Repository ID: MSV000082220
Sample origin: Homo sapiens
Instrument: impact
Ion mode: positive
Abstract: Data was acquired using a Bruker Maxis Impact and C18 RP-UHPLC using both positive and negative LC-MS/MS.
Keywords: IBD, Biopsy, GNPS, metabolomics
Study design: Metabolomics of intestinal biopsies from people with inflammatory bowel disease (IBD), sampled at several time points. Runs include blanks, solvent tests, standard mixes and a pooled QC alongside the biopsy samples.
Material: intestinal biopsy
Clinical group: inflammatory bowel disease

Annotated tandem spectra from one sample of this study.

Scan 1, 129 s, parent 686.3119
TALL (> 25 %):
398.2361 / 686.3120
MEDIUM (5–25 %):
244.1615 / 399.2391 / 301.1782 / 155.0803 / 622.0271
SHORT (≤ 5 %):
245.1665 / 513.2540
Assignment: C29H48N7O10S+; most likely C29H47N7O10S as [M+H]+. No structure assigned. Likely class: Polypeptides. Estimated probability 0.94.
Annotated peaks: 155.0803 C7H11N2O2+; 398.2361 C18H32N5O5+; 686.3120 C29H48N7O10S+ (precursor)
Chance of each structure for C29H47N7O10S [M+H]+: CSCCC(NC(C)=O)C(=O)NC(CC(=O)O)C(=O)N1CCCC1C(=O)NCC(=O)N1CCCC1C(=O)NC(CCCCN)C(=O)O (in silico), p=0.21; something else, p=0.79

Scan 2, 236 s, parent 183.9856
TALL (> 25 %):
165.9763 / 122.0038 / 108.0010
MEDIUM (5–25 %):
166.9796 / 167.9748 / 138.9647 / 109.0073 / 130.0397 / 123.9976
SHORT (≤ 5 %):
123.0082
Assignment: Not annotated.

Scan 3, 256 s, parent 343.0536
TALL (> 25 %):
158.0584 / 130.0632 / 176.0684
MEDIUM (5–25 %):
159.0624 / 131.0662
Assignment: Not annotated.

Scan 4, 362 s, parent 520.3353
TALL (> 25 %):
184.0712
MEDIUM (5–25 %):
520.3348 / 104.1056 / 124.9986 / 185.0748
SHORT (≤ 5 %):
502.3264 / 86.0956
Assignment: lysophosphatidylcholine; LPC 18:2; C26H50NO7P; [M+H]+.
Annotated peaks: 86.0956 C5H12N+; 104.1056 C5H14NO+; 124.9986 C2H6O4P+; 184.0712 C5H15NO4P+; 520.3348 C26H51NO7P+ (precursor)

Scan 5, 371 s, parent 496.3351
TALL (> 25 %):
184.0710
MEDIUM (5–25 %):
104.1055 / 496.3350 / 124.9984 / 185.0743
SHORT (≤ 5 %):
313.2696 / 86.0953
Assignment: Level 3: LPC 16:0 | C24H50NO7P | [M+H]+.
Annotated peaks: 86.0953 C5H12N+; 104.1055 C5H14NO+; 124.9984 C2H6O4P+; 184.0710 C5H15NO4P+; 313.2696 C19H37O3+; 496.3350 C24H51NO7P+ (precursor)

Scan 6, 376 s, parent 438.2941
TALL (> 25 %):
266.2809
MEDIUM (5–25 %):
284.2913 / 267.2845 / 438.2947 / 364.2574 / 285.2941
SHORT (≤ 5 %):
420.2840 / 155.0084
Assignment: Tentative: LPE O-16:1 (C21H44NO6P, [M+H]+). Double-bond position and branching are not determined. Belongs to ether lysophosphatidylethanolamine.
Annotated peaks: 155.0084 C3H8O5P+; 266.2809 C18H36N+; 438.2947 C21H45NO6P+ (precursor)

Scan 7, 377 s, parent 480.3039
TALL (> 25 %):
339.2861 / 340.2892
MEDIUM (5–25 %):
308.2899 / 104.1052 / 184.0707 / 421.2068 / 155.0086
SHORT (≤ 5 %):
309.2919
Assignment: The ion is C23H47NO7P+. Likely class: Glycerophospholipids. Estimated probability 1.00.
Annotated peaks: 104.1052 C5H14NO+; 155.0086 C3H8O5P+; 184.0707 C5H15NO4P+; 339.2861 C21H39O3+

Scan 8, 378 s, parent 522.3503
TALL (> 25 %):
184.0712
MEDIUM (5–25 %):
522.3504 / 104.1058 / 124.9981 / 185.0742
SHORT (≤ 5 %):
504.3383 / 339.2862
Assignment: Lipid: LPC 18:1 (C26H52NO7P, [M+H]+). Double-bond position and branching are not determined.
Annotated peaks: 104.1058 C5H14NO+; 124.9981 C2H6O4P+; 184.0712 C5H15NO4P+; 339.2862 C21H39O3+; 504.3383 C26H51NO6P+; 522.3504 C26H53NO7P+ (precursor)

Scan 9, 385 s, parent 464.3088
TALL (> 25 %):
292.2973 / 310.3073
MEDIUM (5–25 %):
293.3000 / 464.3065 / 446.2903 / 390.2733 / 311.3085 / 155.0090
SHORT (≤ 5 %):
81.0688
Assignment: Lipid LPE O-18:2 (C23H46NO6P, [M+H]+); chains and positions are not fixed. Estimated probability 0.93.
Annotated peaks: 81.0688 C6H9+; 155.0090 C3H8O5P+; 292.2973 C20H38N+; 310.3073 C20H40NO+; 390.2733 C20H41NO4P+; 464.3065 C23H47NO6P+ (precursor)

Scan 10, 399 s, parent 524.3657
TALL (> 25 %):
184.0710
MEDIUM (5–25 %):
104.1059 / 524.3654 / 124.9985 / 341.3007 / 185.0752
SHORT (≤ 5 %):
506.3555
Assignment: lysophosphatidylcholine; LPC 18:0; C26H54NO7P; [M+H]+. The spectrum gives chain length, not branching or attachment site.
Annotated peaks: 104.1059 C5H14NO+; 124.9985 C2H6O4P+; 184.0710 C5H15NO4P+; 341.3007 C21H41O3+; 506.3555 C26H53NO6P+; 524.3654 C26H55NO7P+ (precursor)

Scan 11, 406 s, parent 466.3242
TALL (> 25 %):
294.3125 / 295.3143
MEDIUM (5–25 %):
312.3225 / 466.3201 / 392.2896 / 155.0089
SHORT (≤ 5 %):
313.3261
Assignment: C23H49NO6P+; most likely C23H48NO6P as [M+H]+. No structure assigned. Likely class: Glycerophospholipids. Estimated probability 0.98.
Annotated peaks: 155.0089 C3H8O5P+; 294.3125 C20H40N+; 312.3225 C20H42NO+; 466.3201 C23H49NO6P+ (precursor)
Chance of each structure for C23H48NO6P [M+H]+: CCCCCCCCC=CCCCCCCCCNCCOP(=O)(O)OCC(O)CO (in silico), p=0.09; something else, p=0.91

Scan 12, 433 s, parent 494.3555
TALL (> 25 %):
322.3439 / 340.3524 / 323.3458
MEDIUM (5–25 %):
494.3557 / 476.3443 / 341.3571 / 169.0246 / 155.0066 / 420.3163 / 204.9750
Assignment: Lipid LPE O-20:1 (C25H52NO6P, [M+H]+); chains and positions are not fixed. Estimated probability 0.96.
Annotated peaks: 169.0246 C4H10O5P+; 322.3439 C22H44N+; 476.3443 C25H51NO5P+; 494.3557 C25H53NO6P+ (precursor)

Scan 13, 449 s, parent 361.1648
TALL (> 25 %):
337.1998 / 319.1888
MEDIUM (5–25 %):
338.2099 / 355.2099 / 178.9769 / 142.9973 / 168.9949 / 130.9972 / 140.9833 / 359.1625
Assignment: No confident match or formula.

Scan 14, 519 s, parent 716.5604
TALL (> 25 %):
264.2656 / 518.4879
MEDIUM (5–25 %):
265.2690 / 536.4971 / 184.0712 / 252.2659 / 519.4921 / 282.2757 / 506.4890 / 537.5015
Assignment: Level 3: C40H77NO9 | [M+H]+ | HexCer 34:1;O3 or isomer. (hexosylceramide).
Annotated peaks: 184.0712 C9H12O4+•; 252.2659 C17H34N+; 264.2656 C18H34N+; 282.2757 C18H36NO+; 506.4890 C33H64NO2+; 518.4879 C34H64NO2+; 536.4971 C34H66NO3+

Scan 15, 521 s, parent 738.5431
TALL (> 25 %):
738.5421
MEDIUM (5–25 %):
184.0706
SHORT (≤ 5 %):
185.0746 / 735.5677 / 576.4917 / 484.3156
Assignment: Not annotated.

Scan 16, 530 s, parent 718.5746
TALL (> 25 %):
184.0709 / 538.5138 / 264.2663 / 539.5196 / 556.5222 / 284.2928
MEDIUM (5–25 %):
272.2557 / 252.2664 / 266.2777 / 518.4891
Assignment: Unknown.

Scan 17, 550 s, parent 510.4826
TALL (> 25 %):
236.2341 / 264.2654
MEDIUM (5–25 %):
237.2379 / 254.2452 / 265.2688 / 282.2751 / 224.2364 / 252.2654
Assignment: Cer 32:1;O2, C32H63NO3, [M+H]+; ceramide by its class-specific fragments. Sum composition; the individual chains are not resolved.
Annotated peaks: 236.2341 C16H30N+; 252.2654 C17H34N+; 254.2452 C16H32NO+; 264.2654 C18H34N+; 282.2751 C18H36NO+

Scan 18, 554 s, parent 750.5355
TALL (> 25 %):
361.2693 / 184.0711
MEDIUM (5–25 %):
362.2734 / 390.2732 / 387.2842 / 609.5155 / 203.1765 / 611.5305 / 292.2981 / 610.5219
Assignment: The ion is C43H77NO7P+. Likely class: Glycerophospholipids. Estimated probability 1.00.
Annotated peaks: 184.0711 C5H15NO4P+; 203.1765 C15H23+; 361.2693 C23H37O3+; 387.2842 C25H39O3+; 390.2732 C20H41NO4P+

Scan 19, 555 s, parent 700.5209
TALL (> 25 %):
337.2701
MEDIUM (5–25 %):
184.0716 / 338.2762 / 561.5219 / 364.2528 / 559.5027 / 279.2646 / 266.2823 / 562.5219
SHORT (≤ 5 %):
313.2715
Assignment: The ion is C39H75NO7P+. Likely class: Glycerophospholipids. Estimated probability 1.00.
Annotated peaks: 184.0716 C5H15NO4P+; 279.2646 C19H35O+; 337.2701 C21H37O3+; 559.5027 C37H67O3+

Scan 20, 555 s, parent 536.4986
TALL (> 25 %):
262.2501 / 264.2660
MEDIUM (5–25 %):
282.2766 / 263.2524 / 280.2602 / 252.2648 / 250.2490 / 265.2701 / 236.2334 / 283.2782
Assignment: ceramide; Cer 34:2;O2; C34H65NO3; [M+H]+.
Annotated peaks: 262.2501 C18H32N+; 264.2660 C18H34N+; 280.2602 C18H34NO+; 282.2766 C18H36NO+
